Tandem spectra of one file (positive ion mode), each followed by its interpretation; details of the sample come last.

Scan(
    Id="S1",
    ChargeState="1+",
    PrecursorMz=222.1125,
    ions=[(222.1126, 100, "C12H16NO3+ precursor"), (148.0757, 82, "C9H10NO+ (C3H6O2 lost)"), (105.0703, 52, "C8H9+"), (190.0865, 34, "C11H12NO2+ (CH4O lost)"), (204.1017, 33, "C12H14NO2+ (H2O lost)"), (204.1383, 22), (178.1228, 21, "C11H16NO+ (CO2 lost)"), (162.0917, 18, "C10H12NO+ (C2H4O2 lost)"), (189.8818, 15), (198.8815, 15), (119.0495, 13, "C8H7O+"), (163.0395, 10, "C9H7O3+ (C3H9N lost)"), (205.1229, 10), (91.0550, 9, "C7H7+"), (163.0748, 9, "C10H11O2+ (C2H5NO lost)"), (121.0654, 8, "C8H9O+"), (208.0972, 8, "C11H14NO3+ (CH2 lost)"), (135.0442, 8, "C8H7O2+ (C4H9NO lost)"), (145.0647, 7, "C10H9O+ (C2H7NO2 lost)"), (187.1114, 7), (162.1270, 6), (110.0607, 5, "C6H8NO+"), (166.1217, 5)]
)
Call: C12H16NO3+; most likely C12H15NO3 as [M+H]+. No structure assigned. (p = 0.93). RT 339 s.

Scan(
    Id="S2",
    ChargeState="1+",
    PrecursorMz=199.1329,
    ions=[(121.1015, 100, "C9H13+ (C2H6O3 lost)"), (119.0859, 44, "C9H11+ (C2H8O3 lost)"), (163.1118, 41, "C11H15O+ (2 H2O lost)"), (181.1224, 35, "C11H17O2+ (H2O lost)"), (123.0807, 30, "C8H11O+ (C3H8O2 lost)"), (145.1012, 30, "C11H13+ (3 H2O lost)"), (97.0653, 27, "C6H9O+"), (139.1119, 26, "C9H15O+ (C2H4O2 lost)"), (93.0704, 19, "C7H9+"), (135.1171, 16, "C10H15+ (CH2O2 + H2O lost)"), (105.0703, 14, "C8H9+ (C3H10O3 lost)"), (148.9773, 11), (79.0550, 10, "C6H7+"), (107.0858, 8, "C8H11+ (C3H8O3 lost)"), (81.0706, 8, "C6H9+"), (95.0861, 8, "C7H11+"), (139.0756, 5, "C8H11O2+ (C3H8O lost)"), (91.0547, 5, "C7H7+"), (100.0761, 5), (114.0913, 5)]
)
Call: Composition C11H19O3+; not identified further. (p = 1.00). RT 341 s.

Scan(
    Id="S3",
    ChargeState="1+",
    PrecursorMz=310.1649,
    ions=[(310.1643, 100, "C16H24NO5+ precursor"), (293.1391, 20, "C16H21O5+ (NH3 lost)"), (275.1277, 15, "C16H19O4+ (H2O + NH3 lost)"), (250.1440, 14, "C14H20NO3+ (C2H4O2 lost)"), (278.1384, 11, "C15H20NO4+ (CH4O lost)"), (88.0399, 10, "C3H6NO2+"), (101.0601, 10, "C5H9O2+"), (247.1335, 9, "C15H19O3+ (CH5NO2 lost)"), (192.1020, 7, "C11H14NO2+"), (233.0812, 6, "C13H13O4+ (C3H11NO lost)"), (261.1139, 6), (190.1228, 6, "C12H16NO+"), (268.1555, 6, "C14H22NO4+ (C2H2O lost)"), (236.1286, 6, "C13H18NO3+ (C3H6O2 lost)"), (232.1340, 6, "C14H18NO2+ (C2H6O3 lost)"), (233.1177, 5, "C14H17O3+ (C2H7NO2 lost)"), (165.0908, 5, "C10H13O2+"), (250.1077, 5, "C13H16NO4+ (C3H8O lost)"), (107.0862, 5, "C8H11+"), (293.1093, 4), (257.1158, 4), (252.1245, 4, "C13H18NO4+ (C3H6O lost)"), (132.0810, 4, "C9H10N+"), (293.1707, 4), (187.1112, 4, "C13H15O+"), (292.1553, 4, "C16H22NO4+ (H2O lost)"), (215.1072, 4, "C14H15O2+ (C2H9NO3 lost)"), (85.0652, 4, "C5H9O+"), (201.0922, 4, "C13H13O2+"), (176.1064, 4, "C11H14NO+"), (109.0653, 4, "C7H9O+"), (111.0806, 4, "C7H11O+"), (149.0961, 4, "C10H13O+"), (292.1934, 4), (99.0448, 4, "C5H7O2+"), (191.1066, 4, "C12H15O2+")]
)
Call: Composition C16H24NO5+; not identified further. (p = 0.97). RT 342 s.

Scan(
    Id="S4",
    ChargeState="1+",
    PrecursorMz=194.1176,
    ions=[(194.1177, 100, "C11H16NO2+ precursor"), (135.0442, 48, "C8H7O2+ (C3H9N lost)"), (107.0494, 3, "C7H7O+ (C4H9NO lost)")]
)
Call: Composition C11H16NO2+; not identified further. (p = 1.00). RT 342 s.

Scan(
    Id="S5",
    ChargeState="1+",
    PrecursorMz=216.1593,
    ions=[(181.1223, 100, "C11H17O2+ (H2O + NH3 lost)"), (121.1014, 59, "C9H13+ (C2H9NO3 lost)"), (163.1117, 45, "C11H15O+ (2 H2O + NH3 lost)"), (199.1331, 36, "C11H19O3+ (NH3 lost)"), (119.0858, 26, "C9H11+ (C2H11NO3 lost)"), (145.1011, 20, "C11H13+ (H9NO3 lost)"), (123.0806, 13, "C8H11O+ (C3H11NO2 lost)"), (139.1118, 12, "C9H15O+ (C2H7NO2 lost)"), (135.1168, 12, "C10H15+ (CH7NO3 lost)"), (184.1334, 11, "C10H18NO2+ (CH4O lost)"), (97.0655, 10, "C6H9O+"), (156.1382, 8, "C9H18NO+ (C2H4O2 lost)"), (93.0703, 7, "C7H9+"), (105.0703, 7, "C8H9+"), (81.0706, 4, "C6H9+"), (95.0862, 4, "C7H11+"), (153.1275, 4, "C10H17O+ (CH5NO2 lost)")]
)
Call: Composition C11H22NO3+; not identified further. (p = 1.00). RT 345 s.

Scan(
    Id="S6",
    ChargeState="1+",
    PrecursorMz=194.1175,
    ions=[(194.1176, 100, "C11H16NO2+ precursor"), (135.0441, 48, "C8H7O2+ (C3H9N lost)"), (107.0494, 4, "C7H7O+ (C4H9NO lost)")]
)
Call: Composition C11H16NO2+; not identified further. (p = 1.00). RT 348 s.

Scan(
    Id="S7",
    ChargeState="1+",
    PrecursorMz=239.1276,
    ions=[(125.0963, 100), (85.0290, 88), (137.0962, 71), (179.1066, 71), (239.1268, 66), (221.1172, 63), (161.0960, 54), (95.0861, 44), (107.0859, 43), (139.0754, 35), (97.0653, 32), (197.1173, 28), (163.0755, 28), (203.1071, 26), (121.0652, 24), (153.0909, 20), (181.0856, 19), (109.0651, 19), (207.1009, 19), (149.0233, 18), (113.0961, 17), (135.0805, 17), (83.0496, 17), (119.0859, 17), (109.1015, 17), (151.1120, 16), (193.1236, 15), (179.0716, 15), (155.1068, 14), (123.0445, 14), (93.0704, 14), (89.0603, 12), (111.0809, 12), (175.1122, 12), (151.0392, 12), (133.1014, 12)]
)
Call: Unknown. RT 351 s.

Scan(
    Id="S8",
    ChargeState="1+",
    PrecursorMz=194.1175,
    ions=[(194.1176, 100, "C11H16NO2+ precursor"), (135.0442, 52, "C8H7O2+ (C3H9N lost)"), (107.0495, 4, "C7H7O+ (C4H9NO lost)"), (129.9324, 2)]
)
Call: Composition C11H16NO2+; not identified further. (p = 1.00). RT 353 s.

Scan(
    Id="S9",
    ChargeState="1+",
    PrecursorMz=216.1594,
    ions=[(181.1223, 100, "C11H17O2+ (H2O + NH3 lost)"), (163.1118, 71, "C11H15O+ (2 H2O + NH3 lost)"), (199.1329, 31), (121.1015, 19, "C9H13+ (C2H9NO3 lost)"), (135.1169, 17), (107.0860, 12, "C8H11+"), (145.1012, 12, "C11H13+ (H9NO3 lost)"), (125.0964, 6, "C8H13O+ (C3H9NO2 lost)"), (79.0548, 5, "C6H7+")]
)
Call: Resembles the [M+NH4]+ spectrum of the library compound (CC(C)(O)C1CC=C(CCO)C(O)C1, m/z 218.1751); the precursor differs by -H2. Likely C11H18O3, observed as [M+NH4]+. The scaffold is a hypothesis. RT 353 s.

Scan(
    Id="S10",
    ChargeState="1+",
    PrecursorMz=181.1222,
    ions=[(107.0859, 100, "C8H11+ (C3H6O2 lost)"), (163.1116, 97, "C11H15O+ (H2O lost)"), (121.1014, 71, "C9H13+ (C2H4O2 lost)"), (181.1224, 51, "C11H17O2+ precursor"), (149.0961, 40, "C10H13O+ (CH4O lost)"), (145.1013, 33, "C11H13+ (2 H2O lost)"), (93.0704, 32, "C7H9+ (C4H8O2 lost)"), (109.0652, 30, "C7H9O+ (C4H8O lost)"), (135.1170, 28, "C10H15+ (CH2O2 lost)"), (149.0598, 28), (79.0550, 25, "C6H7+"), (121.0652, 19, "C8H9O+ (C3H8O lost)"), (105.0705, 16, "C8H9+ (C3H8O2 lost)"), (95.0495, 14, "C6H7O+ (C5H10O lost)"), (81.0704, 12, "C6H9+"), (123.0808, 12, "C8H11O+ (C3H6O lost)"), (119.0859, 11, "C9H11+ (C2H6O2 lost)"), (107.0494, 11, "C7H7O+ (C4H10O lost)"), (164.0818, 11), (163.0753, 10), (135.0806, 10, "C9H11O+ (C2H6O lost)"), (95.0862, 7, "C7H11+ (C4H6O2 lost)"), (91.0547, 7, "C7H7+ (C4H10O2 lost)"), (97.0653, 7, "C6H9O+ (C5H8O lost)"), (139.0755, 7, "C8H11O2+ (C3H6 lost)"), (125.0597, 5, "C7H9O2+ (C4H8 lost)"), (85.0655, 5, "C5H9O+ (C6H8O lost)"), (117.0699, 5, "C9H9+ (C2H8O2 lost)"), (153.0907, 5, "C9H13O2+ (C2H4 lost)"), (125.0959, 5, "C8H13O+ (C3H4O lost)"), (131.9312, 5), (139.1124, 4, "C9H15O+ (C2H2O lost)"), (136.0868, 4)]
)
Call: Composition C11H17O2+; not identified further. Possibly formed in the source. (p = 1.00). RT 355 s.

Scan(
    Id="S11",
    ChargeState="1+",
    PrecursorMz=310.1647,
    ions=[(310.1657, 100, "C16H24NO5+ precursor"), (250.1438, 17, "C14H20NO3+ (C2H4O2 lost)"), (88.0399, 16, "C3H6NO2+"), (192.1020, 10, "C11H14NO2+"), (101.0602, 8, "C5H9O2+"), (293.1391, 8, "C16H21O5+ (NH3 lost)"), (160.0757, 7, "C10H10NO+"), (268.1549, 6, "C14H22NO4+ (C2H2O lost)"), (275.1288, 5, "C16H19O4+ (H2O + NH3 lost)"), (165.0910, 5, "C10H13O2+"), (132.0809, 5, "C9H10N+"), (149.0964, 5, "C10H13O+"), (190.1223, 5, "C12H16NO+"), (208.1338, 4, "C12H18NO2+"), (232.1346, 4, "C14H18NO2+ (C2H6O3 lost)"), (252.1236, 3, "C13H18NO4+ (C3H6O lost)"), (233.1178, 3, "C14H17O3+ (C2H7NO2 lost)"), (172.1127, 3, "C12H14N+"), (140.0708, 3, "C7H10NO2+"), (229.1230, 3, "C15H17O2+ (CH7NO3 lost)"), (218.1187, 3, "C13H16NO2+ (C3H8O3 lost)"), (191.1075, 3, "C12H15O2+"), (278.1404, 3), (247.1340, 3, "C15H19O3+ (CH5NO2 lost)"), (257.1180, 3, "C16H17O3+ (2 H2O + NH3 lost)"), (115.0759, 2, "C6H11O2+"), (275.1636, 2), (187.1126, 2, "C13H15O+"), (111.0806, 2, "C7H11O+"), (292.1906, 2), (105.0705, 2, "C8H9+"), (93.0706, 2, "C7H9+"), (293.1739, 2), (173.0966, 2, "C12H13O+"), (236.1317, 2), (278.1047, 2)]
)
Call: Composition C16H24NO5+; not identified further. (p = 0.99). RT 358 s.

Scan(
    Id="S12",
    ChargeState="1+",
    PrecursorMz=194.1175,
    ions=[(194.1176, 100, "C11H16NO2+ precursor"), (135.0442, 47, "C8H7O2+ (C3H9N lost)"), (107.0495, 4, "C7H7O+ (C4H9NO lost)"), (162.0913, 2, "C10H12NO+ (CH4O lost)")]
)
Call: Composition C11H16NO2+; not identified further. (p = 1.00). RT 358 s.

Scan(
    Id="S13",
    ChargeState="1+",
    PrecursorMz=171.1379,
    ions=[(95.0861, 100, "C7H11+ (C3H8O2 lost)"), (153.1275, 29, "C10H17O+ (H2O lost)"), (109.1016, 27, "C8H13+ (C2H6O2 lost)"), (93.0704, 20, "C7H9+ (C3H10O2 lost)"), (135.1169, 18, "C10H15+ (2 H2O lost)"), (107.0860, 16, "C8H11+ (C2H8O2 lost)"), (171.1378, 14, "C10H19O2+ precursor"), (89.0715, 14), (81.0706, 9, "C6H9+ (C4H10O2 lost)"), (97.0653, 8, "C6H9O+ (C4H10O lost)"), (111.1171, 8, "C8H15+ (C2H4O2 lost)"), (83.0862, 7, "C6H11+ (C4H8O2 lost)"), (111.0807, 7, "C7H11O+ (C3H8O lost)"), (79.0549, 4, "C6H7+ (C4H12O2 lost)"), (85.0654, 4, "C5H9O+ (C5H10O lost)")]
)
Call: C10H19O2+; most likely C10H18O2 as [M+H]+. No structure assigned. (p = 0.99). RT 361 s.
Candidates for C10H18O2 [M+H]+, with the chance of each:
3-propan-2-ylheptane-2,6-dione, CC(=O)CCC(C(C)=O)C(C)C 21%
delta-Decalactone, CCCCCC1CCCC(=O)O1 8%
decane-2,9-dione, CC(=O)CCCCCCC(C)=O 4%
none of these 67%

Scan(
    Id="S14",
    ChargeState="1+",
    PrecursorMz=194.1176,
    ions=[(194.1176, 100, "C11H16NO2+ precursor"), (135.0442, 47, "C8H7O2+ (C3H9N lost)"), (162.0913, 5, "C10H12NO+ (CH4O lost)"), (107.0496, 4, "C7H7O+ (C4H9NO lost)"), (134.0968, 3, "C9H12N+ (C2H4O2 lost)")]
)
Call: Composition C11H16NO2+; not identified further. (p = 1.00). RT 364 s.

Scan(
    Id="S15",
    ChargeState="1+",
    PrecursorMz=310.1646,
    ions=[(310.1663, 100, "C16H24NO5+ precursor"), (88.0398, 33, "C3H6NO2+"), (250.1443, 17, "C14H20NO3+ (C2H4O2 lost)"), (293.1401, 12), (192.1020, 11, "C11H14NO2+"), (252.1229, 10, "C13H18NO4+ (C3H6O lost)"), (278.1404, 9), (149.0960, 8, "C10H13O+"), (165.0912, 8, "C10H13O2+"), (275.1290, 6, "C16H19O4+ (H2O + NH3 lost)"), (191.1080, 6, "C12H15O2+"), (132.0813, 5, "C9H10N+"), (208.1350, 5), (292.1577, 5), (250.1089, 4, "C13H16NO4+ (C3H8O lost)"), (268.1562, 4), (145.1016, 4, "C11H13+"), (173.0965, 4, "C12H13O+"), (105.0703, 3, "C8H9+"), (131.0859, 3, "C10H11+"), (218.1195, 3), (278.1083, 3), (236.1297, 3), (292.1922, 3), (80.0502, 3, "C5H6N+"), (233.1190, 3), (232.1344, 3, "C14H18NO2+ (C2H6O3 lost)"), (223.1335, 3, "C13H19O3+ (C3H5NO2 lost)"), (176.1070, 3, "C11H14NO+"), (133.0658, 3, "C9H9O+"), (99.0448, 3, "C5H7O2+"), (94.0659, 3, "C6H8N+"), (247.1335, 2, "C15H19O3+ (CH5NO2 lost)"), (133.1012, 2, "C10H13+"), (101.0602, 2, "C5H9O2+"), (175.1132, 2)]
)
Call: Composition C16H24NO5+; not identified further. (p = 0.99). RT 368 s.

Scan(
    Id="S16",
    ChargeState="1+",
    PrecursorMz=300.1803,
    ions=[(283.1538, 100, "C15H23O5+ (NH3 lost)"), (265.1436, 38, "C15H21O4+ (H2O + NH3 lost)"), (223.1329, 33, "C13H19O3+ (C2H7NO2 lost)"), (225.1122, 24, "C12H17O4+ (C3H9NO lost)"), (181.0860, 17, "C10H13O3+"), (181.1219, 10, "C11H17O2+"), (113.0599, 9, "C6H9O2+"), (207.1015, 8, "C12H15O3+ (C3H11NO2 lost)"), (107.0859, 7, "C8H11+"), (125.0964, 7, "C8H13O+"), (205.1224, 7, "C13H17O2+ (C2H9NO3 lost)"), (247.1331, 6, "C15H19O3+ (2 H2O + NH3 lost)"), (123.0805, 6, "C8H11O+"), (129.0549, 5, "C6H9O3+"), (163.1113, 5, "C11H15O+"), (111.0806, 4, "C7H11O+"), (153.0915, 4, "C9H13O2+"), (89.0603, 4, "C4H9O2+")]
)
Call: C15H26NO5+; most likely C15H22O5 as [M+NH4]+. No structure assigned. (p = 0.99). RT 374 s.

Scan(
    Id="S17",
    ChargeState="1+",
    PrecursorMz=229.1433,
    ions=[(109.1015, 100, "C8H13+"), (229.1441, 50, "C12H21O4+ precursor"), (173.1172, 35, "C9H17O3+ (C3H4O lost)"), (179.1065, 31, "C11H15O2+ (CH6O2 lost)"), (151.1118, 26, "C10H15O+ (C2H6O3 lost)"), (133.1012, 21, "C10H13+ (C2H8O4 lost)"), (155.1064, 15, "C9H15O2+ (C3H6O2 lost)"), (137.0961, 14, "C9H13O+ (C3H8O3 lost)"), (119.0860, 13, "C9H11+"), (91.0548, 12, "C7H7+"), (93.0704, 12, "C7H9+"), (95.0861, 12, "C7H11+"), (95.0496, 11, "C6H7O+"), (99.0445, 9, "C5H7O2+"), (81.0704, 9, "C6H9+"), (197.0824, 8), (155.0712, 7, "C8H11O3+ (C4H10O lost)"), (107.0863, 6, "C8H11+"), (109.0656, 6, "C7H9O+"), (111.0813, 6, "C7H11O+"), (137.0606, 6), (103.0400, 5, "C4H7O3+"), (197.1187, 5), (169.0866, 4, "C9H13O3+ (C3H8O lost)")]
)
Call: Composition C12H21O4+; not identified further. (p = 1.00). RT 376 s.

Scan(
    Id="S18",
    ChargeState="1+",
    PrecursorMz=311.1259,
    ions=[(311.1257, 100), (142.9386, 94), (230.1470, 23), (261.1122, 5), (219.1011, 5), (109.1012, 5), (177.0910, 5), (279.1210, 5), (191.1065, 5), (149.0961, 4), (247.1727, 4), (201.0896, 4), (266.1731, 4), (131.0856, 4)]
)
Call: No annotation. RT 377 s.

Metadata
Instrument: Q Exactive
Preparation in this study: Solid-phase extraction (PPL) of seawater DOM; 2D-LC with first-dimension fractionation, then reversed-phase LC-MS/MS on Q Exactive, acidic and basic conditions.
Sample: method: basic mobile phase; run type: pooled QC
Study: 2D-DOM I
Tags: DOM, Metabolomics, Non-targted Metabolomics
